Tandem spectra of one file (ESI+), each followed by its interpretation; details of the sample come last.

{"spectrum": "F1", "charge": "1+", "precMz": 529.0925, "masses": [120.0799, 129.0999, 159.0919, 173.1235, 185.1279, 187.1434, 189.0887, 227.1075, 229.1516, 240.0933, 276.0400, 277.0441, 278.0406, 300.1614], "heights": [5, 5, 7, 5, 6, 7, 5, 5, 8, 10, 100, 20, 8, 6], "ann": ["C8H10N+", "", "C10H11N2+", "", "C9H17N2O2+", "", "", "", "", "", "", "", "", ""]}
Result: Ion C20H22N6NaO6S2+, likely [2M+Na]+ of C10H11N3O3S; structure open. Class: Benzene and substituted derivatives. This ion alone may not settle the call. Estimated probability 0.91. It comes off at 225 s.

{"spectrum": "F2", "charge": "1+", "precMz": 788.5435, "masses": [120.0804, 135.1264, 136.0697, 221.1054, 250.2627, 265.2472, 267.2676, 341.3022, 352.2784, 354.2960, 603.5289, 604.5266, 605.5448, 606.5515], "heights": [11, 8, 11, 9, 9, 12, 10, 9, 11, 15, 41, 13, 100, 24], "ann": ["C8H10N+", "", "", "", "", "", "C18H35O+", "C21H41O3+", "", "", "C39H71O4+", "C38H70NO4+", "C39H73O4+", ""]}
Result: [M+H]+ of PS 36:2, C42H78NO10P (rule-based lipid annotation). Sum composition; the individual chains are not resolved. It comes off at 306 s.

{"spectrum": "F3", "charge": "1+", "precMz": 496.3378, "masses": [86.0963, 104.1066, 124.9993, 184.0724, 185.0760, 313.2726, 478.3246, 496.3358], "heights": [4, 24, 11, 100, 5, 5, 2, 5], "ann": ["C5H12N+", "C5H14NO+", "C2H6O4P+", "", "", "C19H37O3+", "", "C24H51NO7P+ (precursor)"]}
Result: LPC 16:0, C24H50NO7P, [M+H]+; lysophosphatidylcholine by its class-specific fragments. It comes off at 403 s.

{"spectrum": "F4", "charge": "1+", "precMz": 576.4020, "masses": [104.1074, 104.1365, 105.1108, 134.1294, 166.1638, 184.0730, 193.1110, 256.9299, 280.1496, 293.2077, 303.1638, 377.2651, 558.4627, 576.4026], "heights": [23, 6, 6, 4, 4, 100, 5, 5, 5, 4, 5, 5, 5, 23], "ann": ["C5H14NO+", "", "", "", "", "", "", "", "", "", "", "", "", "C30H59NO7P+ (precursor)"]}
Result: Level 3: LPC 22:2 | C30H58NO7P | [M+H]+. It comes off at 461 s.

{"spectrum": "F5", "charge": "1+", "precMz": 768.5813, "masses": [124.9969, 146.9813, 184.0723, 563.5376, 564.5460, 627.5318, 707.4995, 708.4980, 709.5200, 710.5164, 711.5239, 766.5753, 768.5847], "heights": [2, 9, 100, 8, 2, 4, 4, 3, 16, 8, 5, 4, 20], "ann": ["", "C2H5NaO4P+", "", "", "", "", "", "", "", "", "", "", "C42H84NNaO7P+ (precursor)"]}
Result: Ion C42H84NNaO7P+; neutral C42H84NO7P, RDBE 2; structure open. It comes off at 533 s.

{"spectrum": "F6", "charge": "1+", "precMz": 804.5489, "masses": [86.0974, 146.9809, 184.0728, 599.4984, 603.5262, 621.4823, 622.4875, 623.4952, 625.5137, 745.4762, 746.4833, 747.4908, 749.5042, 804.5494], "heights": [7, 54, 100, 16, 8, 59, 26, 14, 16, 39, 14, 17, 23, 72], "ann": ["", "C2H5NaO4P+", "", "", "", "", "", "", "", "C41H71NaO8P+ loss of C3H9N", "C41H72NaO8P+•", "C41H73NaO8P+ loss of C3H7N", "", "C44H80NNaO8P+ (precursor)"]}
Result: Composition C44H80NNaO8P+; not identified further. Estimated probability 0.98. It comes off at 541 s.

{"spectrum": "F7", "charge": "1+", "precMz": 739.6017, "masses": [184.0717, 185.0762, 381.2954, 382.2988, 601.5182], "heights": [20, 3, 100, 22, 2], "ann": ["", "", "C21H42NaO4+", "", ""]}
Result: Composition C42H84NaO8+; not identified further. Estimated probability 0.96. It comes off at 548 s.

{"spectrum": "F8", "charge": "1+", "precMz": 806.5663, "masses": [146.9812, 184.0726, 185.0762, 605.5593, 621.4854, 623.4971, 625.5231, 627.5275, 745.4722, 749.5068, 750.5180, 751.5294, 804.5446, 806.5648], "heights": [25, 100, 5, 4, 10, 4, 9, 4, 4, 13, 5, 4, 7, 9], "ann": ["", "", "", "", "", "", "", "", "", "C43H74O8P+ loss of C3H7N", "", "", "", "C46H81NO8P+ (precursor)"]}
Result: Ion C46H81NO8P+, likely [M+H]+ of C46H80NO8P; structure open. Estimated probability 0.90. It comes off at 552 s.

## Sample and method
Sample origin: Homo sapiens
Instrument: maXis
Sample metadata: clinical group: cystic fibrosis; material: sputum; method: Bruker maXis Impact II, C18 reversed-phase LC-MS/MS; extract: ethyl acetate and methanol
Dataset: Longitudinal CF Sputum Samples
